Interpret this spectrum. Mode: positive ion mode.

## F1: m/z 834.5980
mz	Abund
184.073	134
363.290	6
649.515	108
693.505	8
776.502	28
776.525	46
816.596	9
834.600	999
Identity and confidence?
[M+H]+ of PC 40:6, C48H84NO8P (rule-based lipid annotation). tR 5.0 min.
Assigned peaks: m/z 834.600 precursor; m/z 776.525 C44H75NO8P+ (loss of C4H10); m/z 649.515 C36H74O7P+; m/z 363.290 C23H39O3+; m/z 184.073 C5H15NO4P+

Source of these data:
Species: Mus musculus
Run details: genotype: db/db; enos background: +/+; material: retina; health: diabetic
Data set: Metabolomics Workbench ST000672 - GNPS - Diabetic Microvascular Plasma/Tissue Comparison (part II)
